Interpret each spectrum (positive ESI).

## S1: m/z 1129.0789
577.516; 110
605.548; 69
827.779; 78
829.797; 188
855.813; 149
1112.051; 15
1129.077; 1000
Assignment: Ion formula C73H142NO6+; adduct and structure open. Class: Glycerolipids. Estimated probability 0.99. Elutes at 13.9 min.
Fragment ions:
827.779 C54H101NO4+•
829.797 C55H105O4+
855.813 C57H107O4+
1112.051 C73H139O6+ (loss of NH3)
1129.077 C73H142NO6+ precursor

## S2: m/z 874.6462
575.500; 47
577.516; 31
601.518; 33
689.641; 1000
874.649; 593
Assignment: Level 3: PS 42:1 | C48H92NO10P | [M+H]+. Elutes at 17.8 min.

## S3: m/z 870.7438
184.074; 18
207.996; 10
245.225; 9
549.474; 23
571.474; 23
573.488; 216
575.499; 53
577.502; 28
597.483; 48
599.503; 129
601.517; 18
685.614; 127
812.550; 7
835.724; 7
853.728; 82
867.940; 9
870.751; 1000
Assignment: Ion C55H100NO6+, likely [M+NH4]+ of C55H96O6; structure open. Estimated probability 0.96. Elutes at 13.7 min.
Fragment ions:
549.474 C34H63NO4+•
571.474 C37H63O4+
573.488 C37H65O4+
599.503 C39H67O4+
601.517 C39H69O4+
685.614 C45H81O4+
853.728 C55H97O6+ (loss of NH3)
870.751 C55H100NO6+ precursor

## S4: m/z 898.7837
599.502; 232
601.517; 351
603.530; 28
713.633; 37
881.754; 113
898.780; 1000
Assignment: Ion formula C57H104NO6+; adduct and structure open. Estimated probability 0.99. Elutes at 17.7 min.
Fragment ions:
599.502 C39H67O4+
601.517 C39H69O4+
713.633 C46H83NO4+•
898.780 C57H104NO6+ precursor

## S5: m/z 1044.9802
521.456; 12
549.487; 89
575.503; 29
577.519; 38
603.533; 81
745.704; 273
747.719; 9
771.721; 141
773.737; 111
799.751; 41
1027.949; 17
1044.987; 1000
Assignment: Ion formula probably C67H130NO6+. Elutes at 12.4 min.
Fragment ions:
575.503 C37H67O4+
577.519 C37H69O4+
603.533 C39H71O4+
745.704 C49H93O4+
771.721 C51H95O4+
773.737 C51H97O4+
799.751 C53H99O4+
1044.987 C67H130NO6+ precursor

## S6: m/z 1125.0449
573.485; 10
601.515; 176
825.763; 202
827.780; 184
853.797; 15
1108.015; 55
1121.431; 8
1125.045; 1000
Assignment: Ion formula C73H138NO6+; adduct and structure open. Class: Glycerolipids. Estimated probability 0.99. Elutes at 12.9 min.
Fragment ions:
825.763 C54H99NO4+•
827.780 C54H101NO4+•
853.797 C57H105O4+
1125.045 C73H138NO6+ precursor

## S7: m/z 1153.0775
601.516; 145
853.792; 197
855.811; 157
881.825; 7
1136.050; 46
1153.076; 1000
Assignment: Ion formula C75H142NO6+; adduct and structure open. Estimated probability 0.98. Elutes at 13.5 min.
Fragment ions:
853.792 C56H103NO4+•
855.811 C56H105NO4+•
1153.076 C75H142NO6+ precursor

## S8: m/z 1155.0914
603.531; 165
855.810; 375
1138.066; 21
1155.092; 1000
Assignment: Ion formula C75H144NO6+; adduct and structure open. Estimated probability 0.97. Elutes at 14.0 min.
Fragment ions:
855.810 C56H105NO4+•
1155.092 C75H144NO6+ precursor

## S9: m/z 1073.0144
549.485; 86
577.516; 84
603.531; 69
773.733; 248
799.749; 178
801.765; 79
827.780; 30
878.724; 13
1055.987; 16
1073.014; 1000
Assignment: Ion formula C69H134NO6+; adduct and structure open. Estimated probability 0.94. Elutes at 12.8 min.
Fragment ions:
603.531 C39H71O4+
773.733 C50H95NO4+•
799.749 C52H97NO4+•
801.765 C52H99NO4+•
827.780 C54H101NO4+•
1073.014 C69H134NO6+ precursor

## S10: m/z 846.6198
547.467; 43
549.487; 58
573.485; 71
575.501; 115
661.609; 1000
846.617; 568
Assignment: Lipid: PS 40:1 (C46H88NO10P, [M+H]+). Elutes at 17.8 min.
Fragment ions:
549.487 C35H65O4+
573.485 C37H65O4+
846.617 C46H89NO10P+ precursor

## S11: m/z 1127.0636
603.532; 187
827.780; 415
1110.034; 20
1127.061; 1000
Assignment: Ion formula C73H140NO6+; adduct and structure open. Estimated probability 0.99. Elutes at 13.2 min.
Fragment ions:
827.780 C54H101NO4+•
1127.061 C73H140NO6+ precursor

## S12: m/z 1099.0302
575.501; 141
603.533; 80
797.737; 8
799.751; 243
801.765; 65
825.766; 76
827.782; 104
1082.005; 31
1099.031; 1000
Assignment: Ion formula C71H136NO6+; adduct and structure open. Estimated probability 0.99. Elutes at 12.8 min.
Fragment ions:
799.751 C53H99O4+
801.765 C52H99NO4+•
825.766 C55H101O4+
827.782 C55H103O4+
1082.005 C71H133O6+ (loss of NH3)
1099.031 C71H136NO6+ precursor

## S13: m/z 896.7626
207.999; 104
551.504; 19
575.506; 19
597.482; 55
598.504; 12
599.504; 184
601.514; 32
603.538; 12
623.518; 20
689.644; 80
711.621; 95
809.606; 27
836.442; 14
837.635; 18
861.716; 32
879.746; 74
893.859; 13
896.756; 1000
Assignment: Formula only (level 4): ion C57H102NO6+; adduct uncertain. Elutes at 14.8 min.
Fragment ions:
551.504 C35H67O4+
575.506 C37H67O4+
598.504 C35H68NO6+
599.504 C39H67O4+
603.538 C39H71O4+
623.518 C37H69NO6+•
689.644 C45H85O4+
711.621 C46H81NO4+•
879.746 C57H99O6+ (loss of NH3)

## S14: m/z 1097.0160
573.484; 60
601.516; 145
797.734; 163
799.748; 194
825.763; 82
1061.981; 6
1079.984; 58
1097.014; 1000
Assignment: Ion formula C71H134NO6+; adduct and structure open. Estimated probability 0.98. Elutes at 12.5 min.
Fragment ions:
797.734 C53H97O4+
799.748 C52H97NO4+•
825.763 C54H99NO4+•
1097.014 C71H134NO6+ precursor

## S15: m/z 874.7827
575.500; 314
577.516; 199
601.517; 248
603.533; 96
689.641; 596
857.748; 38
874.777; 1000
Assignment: Level 3: TG 52:3 | C55H100O6 | [M+NH4]+. Only the total of carbons and double bonds is known. Elutes at 16.4 min.
Fragment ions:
575.500 C37H67O4+
577.516 C37H69O4+
601.517 C39H69O4+
603.533 C39H71O4+
689.641 C45H85O4+

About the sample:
Sample origin: Mus musculus
Health: control
Genotype: db/m control
Material: Sciatic Nerve
Method: positive ion mode
Data set: Metabolomics Workbench ST000667 - GNPS - Diabetic Microvascular Plasma/Tissue Comparison
